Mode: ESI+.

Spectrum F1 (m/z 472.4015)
125.0598 999 C7H9O2+
143.0704 679 C7H11O3+
97.0649 646 C6H9O+
69.0702 393 C5H9+
95.0856 253 C7H11+
71.0859 210 C5H11+
57.0704 206 C4H9+
81.0701 193 C6H9+
97.1013 131 C7H13+
83.0857 120 C6H11+
109.1012 111 C8H13+
85.1014 97 C6H13+
295.3000 70 C20H39O+
115.0756 68 C6H11O2+
79.0544 60 C6H7+
67.0546 59 C5H7+
111.1168 59 C8H15+
447.3474 57
437.3618 55 C27H49O4+
123.1165 55 C9H15+
217.1208 51
95.0492 48 C6H7O+
137.1325 45 C10H17+
93.0699 44 C7H9+
312.2713 43
86.0967 41
153.0912 41 C9H13O2+
73.0651 39
Interpretation: C27H54NO5+; most likely C27H50O5 as [M+NH4]+. No structure assigned. Likely class: Fatty Acyls. Eluted at 372 s.

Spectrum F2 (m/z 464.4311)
89.0598 999
133.0860 316
71.0859 305 C5H11+
57.0704 286 C4H9+
195.1228 266 C8H19O5+
447.4044 213 C26H55O5+
85.1013 209 C6H13+
87.0442 160 C4H7O2+
199.1695 89 C12H23O2+
200.1725 82
81.0701 77 C6H9+
107.0703 62 C4H11O3+
177.1123 60
69.0703 55 C5H9+
95.0857 53 C7H11+
131.0701 48 C6H11O3+
97.1013 48 C7H13+
83.0856 45 C6H11+
447.3457 42
109.1012 38
93.0701 37
151.0965 37
73.0651 36
123.0443 33
111.1173 29
67.0546 29
163.1124 28
145.1017 27
Interpretation: C26H58NO5+; most likely C26H54O5 as [M+NH4]+. No structure assigned. Eluted at 377 s.
Possible structures for C26H54O5 [M+NH4]+ (probability): 2-[2-[2-(2-octadecoxyethoxy)ethoxy]ethoxy]ethanol, CCCCCCCCCCCCCCCCCCOCCOCCOCCOCCO (0.46); other (0.54)

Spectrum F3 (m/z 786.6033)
184.0735 999 C5H15NO4P+
103.0754 106 C5H11O2+
86.0966 102 C5H12N+
59.0496 70 C3H7O+
89.0599 67
71.0859 53 C5H11+
85.1014 48 C6H13+
147.1016 43 C7H15O3+
57.0704 41 C4H9+
87.0443 39
125.0000 37
185.0772 24
95.0856 24
81.0702 20
109.1013 18
97.1009 18
60.0813 18
125.0963 17
111.0803 17
107.0855 16
83.0858 16
149.0965 15
73.0651 14
229.2164 13
93.0700 13
227.1284 13
117.0910 12
109.0649 12
Interpretation: PC 36:2, C44H84NO8P, [M+H]+; phosphatidylcholine by its class-specific fragments. Eluted at 377 s.

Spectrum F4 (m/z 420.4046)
89.0598 999
151.0966 522 C6H15O4+
217.1591 397
71.0859 260 C5H11+
57.0704 257 C4H9+
133.0860 220
85.1014 176 C6H13+
173.1328 140
95.0857 97 C7H11+
403.3793 82 C24H51O4+
97.1013 80 C7H13+
121.1012 79
191.1794 76 C14H23+
69.0703 64 C5H9+
109.1013 63 C8H13+
81.0702 61 C6H9+
175.1486 60 C13H19+
107.0704 52 C4H11O3+
83.0857 52 C6H11+
199.1482 52
119.0855 51 C9H11+
107.0855 51 C8H11+
135.1164 46 C10H15+
133.1014 40
161.1324 39
123.1170 37
217.1945 35
159.1166 24
Interpretation: C24H54NO4+; most likely C24H50O4 as [M+NH4]+. No structure assigned. Likely class: Organooxygen compounds. Eluted at 378 s.
Possible structures for C24H50O4 [M+NH4]+ (probability): 2-[2-(2-octadecoxyethoxy)ethoxy]ethanol, CCCCCCCCCCCCCCCCCCOCCOCCOCCO (0.43); other (0.57)

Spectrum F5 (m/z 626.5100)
181.1224 999 C11H17O2+
293.1744 587 C17H25O4+
111.0443 502 C6H7O2+
81.0702 461 C6H9+
149.0959 455 C10H13O+
167.1067 454 C10H15O2+
95.0857 452 C7H11+
111.0805 448 C7H11O+
163.1118 421 C11H15O+
227.1285 411 C12H19O4+
195.1016 407 C11H15O3+
183.1018 389 C10H15O3+
107.0854 367 C8H11+
109.1013 318 C8H13+
151.1118 314 C10H15O+
137.0961 283 C9H13O+
93.0698 264 C7H9+
99.0440 253 C5H7O2+
275.1636 250
57.0704 249 C4H9+
119.0856 243 C9H11+
57.0340 242 C3H5O+
109.0648 239 C7H9O+
121.1014 220
135.1166 218 C10H15+
145.1012 207 C11H13+
123.0804 203
165.0910 201 C10H13O2+
Interpretation: Composition C38H69NNaO4+; not identified further. Another ion of the same compound would help confirm this. Eluted at 395 s.

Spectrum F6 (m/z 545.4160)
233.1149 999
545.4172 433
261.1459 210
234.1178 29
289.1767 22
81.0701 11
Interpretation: Unknown. Eluted at 397 s.

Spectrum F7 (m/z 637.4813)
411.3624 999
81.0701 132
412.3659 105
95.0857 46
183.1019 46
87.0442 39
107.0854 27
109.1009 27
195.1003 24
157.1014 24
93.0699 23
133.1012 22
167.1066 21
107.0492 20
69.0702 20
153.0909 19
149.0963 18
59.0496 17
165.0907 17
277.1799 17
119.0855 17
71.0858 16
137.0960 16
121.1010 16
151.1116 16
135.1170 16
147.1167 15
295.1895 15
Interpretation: Not annotated. Eluted at 410 s.

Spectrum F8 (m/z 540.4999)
250.2531 999 C17H32N+
238.2531 221 C16H32N+
264.2686 130 C18H34N+
268.2639 77 C17H34NO+
81.0701 70 C6H9+
504.4779 65 C33H62NO2+
95.0855 60 C7H11+
251.2565 46
492.4785 39
111.0805 39
57.0704 38
83.0858 35
282.2795 33
252.2686 31
121.1014 31
67.0547 31
56.0501 30
93.0701 30
283.2824 30
79.0546 28
522.4903 28
82.0655 27
60.0449 27
97.1012 26
109.1015 25
135.1171 25
107.0857 24
69.0704 22
Interpretation: Composition C33H66NO4+; not identified further. Eluted at 417 s.

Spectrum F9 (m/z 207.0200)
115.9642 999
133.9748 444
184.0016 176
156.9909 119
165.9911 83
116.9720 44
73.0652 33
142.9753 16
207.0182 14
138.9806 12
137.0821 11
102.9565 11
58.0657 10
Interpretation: Not annotated. Eluted at 417 s.

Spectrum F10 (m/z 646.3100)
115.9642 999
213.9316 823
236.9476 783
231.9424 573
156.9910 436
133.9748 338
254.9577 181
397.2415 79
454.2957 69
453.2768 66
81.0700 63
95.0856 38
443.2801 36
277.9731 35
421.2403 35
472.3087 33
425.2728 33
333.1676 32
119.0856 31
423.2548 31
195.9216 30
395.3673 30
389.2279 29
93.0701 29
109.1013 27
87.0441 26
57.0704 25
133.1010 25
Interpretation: No confident match or formula. Eluted at 419 s.

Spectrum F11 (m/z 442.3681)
442.3678 999 C29H48NO2+ precursor
365.3210 460 C27H41+
157.1015 432 C12H13+
424.3577 388 C29H46NO+
87.0442 232 C4H7O2+
383.3299 192 C27H43O+
85.0286 176 C4H5O2+
382.3464 116 C27H44N+
95.0855 115 C7H11+
81.0699 115 C6H9+
164.1068 112 C10H14NO+
159.1163 95 C12H15+
109.1011 91 C8H13+
69.0703 82 C5H9+
145.1012 77 C11H13+
59.0497 65 C3H7O+
88.0474 45
135.1166 44 C10H15+
107.0853 44 C8H11+
216.1378 42 C14H18NO+
111.1164 39 C8H15+
185.1327 38 C14H17+
211.1482 36 C16H19+
197.1326 34 C15H17+
105.0698 34 C8H9+
366.3221 30
133.1016 30
171.1171 30 C13H15+
Interpretation: Composition C29H48NO2+; not identified further. Eluted at 423 s.

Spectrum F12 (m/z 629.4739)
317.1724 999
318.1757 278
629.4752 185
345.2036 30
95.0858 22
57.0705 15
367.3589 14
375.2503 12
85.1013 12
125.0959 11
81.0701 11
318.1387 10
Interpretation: No confident match or formula. Eluted at 429 s.

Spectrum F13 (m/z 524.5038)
250.2529 999 C17H32N+
264.2684 182 C18H34N+
268.2633 104 C17H34NO+
238.2530 92 C16H32N+
251.2566 63
506.4939 51 C33H64NO2+
82.0653 40 C5H8N+
282.2787 23
95.0857 22
81.0701 22
60.0449 15
252.2682 14
93.0700 14
256.2627 13
121.1011 13
488.4841 13
265.2719 12
57.0704 12
56.0500 12
67.0546 11
236.2378 11
109.1012 11
Interpretation: C33H66NO3+; most likely C33H65NO3 as [M+H]+. No structure assigned. Likely class: Sphingolipids. Eluted at 440 s.

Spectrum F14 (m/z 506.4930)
250.2530 999 C17H32N+
264.2686 178 C18H34N+
268.2632 119 C17H34NO+
238.2527 88 C16H32N+
82.0654 50 C5H8N+
251.2572 43
506.4943 41 C33H64NO2+ precursor
95.0858 32
252.2683 25
81.0700 23
282.2794 21
121.1010 20
67.0547 18
57.0703 17
93.0699 17
56.0500 16
107.0857 15
135.1168 14
Interpretation: C33H64NO2+; most likely C33H65NO3 as [M+H-H2O]+. No structure assigned. Likely class: Sphingolipids. Eluted at 440 s.

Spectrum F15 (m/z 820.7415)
549.4874 999 C35H65O4+
81.0701 719 C6H9+
95.0856 681 C7H11+
57.0704 447 C4H9+
69.0702 446 C5H9+
83.0857 439 C6H11+
121.1012 424
547.4728 405 C35H63O4+
67.0546 399 C5H7+
71.0859 384 C5H11+
97.1012 371 C7H13+
135.1168 337 C10H15+
109.1013 332 C8H13+
123.1169 290 C9H15+
521.4554 284 C33H61O4+
85.1013 235 C6H13+
575.5027 230 C37H67O4+
55.0548 216 C4H7+
93.0700 201 C7H9+
237.2217 147 C16H29O+
107.0855 147 C8H11+
111.0804 142 C7H11O+
550.4934 127
79.0545 122 C6H7+
137.1329 114 C10H17+
111.1170 112 C8H15+
149.1327 100 C11H17+
313.2733 93 C19H37O3+
Interpretation: Lipid: TG 48:2 (C51H94O6, [M+NH4]+). Eluted at 444 s.

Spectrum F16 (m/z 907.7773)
95.0856 999 C7H11+
81.0701 990 C6H9+
67.0546 612 C5H7+
69.0703 581 C5H9+
109.1013 577 C8H13+
83.0857 474 C6H11+
907.7762 414 C57H104NaO6+ precursor
121.1013 391
97.1012 379 C7H13+
135.1167 338 C10H15+
57.0704 334 C4H9+
625.5165 310
93.0699 294 C7H9+
55.0548 293 C4H7+
71.0858 254 C5H11+
123.1168 234 C9H15+
85.1014 220 C6H13+
107.0855 174 C8H11+
79.0545 160 C6H7+
149.1327 159 C11H17+
111.1170 154 C8H15+
603.5317 149
601.5174 131
137.1329 124 C10H17+
119.0857 74 C9H11+
623.5008 65 C39H68NaO4+
447.3389 54
265.2520 53
Interpretation: Tentative composition C57H104NaO6+. Eluted at 446 s.

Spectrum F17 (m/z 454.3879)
85.0286 999 C4H5O2+
454.3895 478 C27H52NO4+ precursor
90.9768 148
60.0813 116 C3H10N+
413.2675 79
83.0859 44 C6H11+
95.0857 44 C7H11+
69.0704 41 C5H9+
158.9644 41
226.9525 32
57.0705 32
413.3787 32
109.1018 20
97.1013 20
395.3176 19
313.2731 18
144.1020 16
81.0702 16
71.0859 15
64.9777 14
121.1013 14
67.0546 14
107.0860 13
350.3812 12
80.9483 12
85.1010 11
76.0218 11
163.1486 10
Interpretation: acylcarnitine; CAR 20:1; C27H51NO4; [M+H]+. Eluted at 461 s.

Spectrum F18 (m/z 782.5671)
184.0735 999
146.9819 376 C2H5NaO4P+
86.0966 293 C5H12N+
599.5017 65
124.9999 59
95.0856 41 C7H11+
57.0704 34
81.0700 31
723.4943 29
69.0703 27
109.1012 26
60.0813 24
71.0858 23
67.0546 23
83.0857 21
97.1014 19
85.1015 18
782.5687 18 C42H82NNaO8P+ precursor
90.9765 16
577.5225 16
185.0771 16
121.1013 16
71.0733 14
135.1168 12
226.9517 11
Interpretation: Composition C42H82NNaO8P+; not identified further. Likely class: Glycerophospholipids. Eluted at 462 s.

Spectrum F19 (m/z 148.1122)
105.0700 999 C8H9+
123.9644 238
148.1120 154 C10H14N+ precursor
124.0150 62
64.9276 46
84.0446 31
88.9526 30
106.0731 27
83.0130 25
130.0863 24
124.9679 22
92.0182 19
105.9539 18
97.0076 14
131.0858 13
65.9410 13
103.0543 13
130.9664 13
102.0551 13
124.9773 11
113.9636 11
79.0545 10
Interpretation: Composition C10H14N+; not identified further. Eluted at 469 s.

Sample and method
Organism or sample type: Homo sapiens
Instrument: Q Exactive
Preparation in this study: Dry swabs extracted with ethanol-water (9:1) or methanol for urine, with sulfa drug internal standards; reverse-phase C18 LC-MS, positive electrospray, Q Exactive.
Extract: ethanol-water (9:1)
Material: vagina
Method: C18 positive ESI, Q Exactive
Clinical group: healthy
Study: Amerindians UrbanizationGradient
Keywords: feces, urine, skin, urban
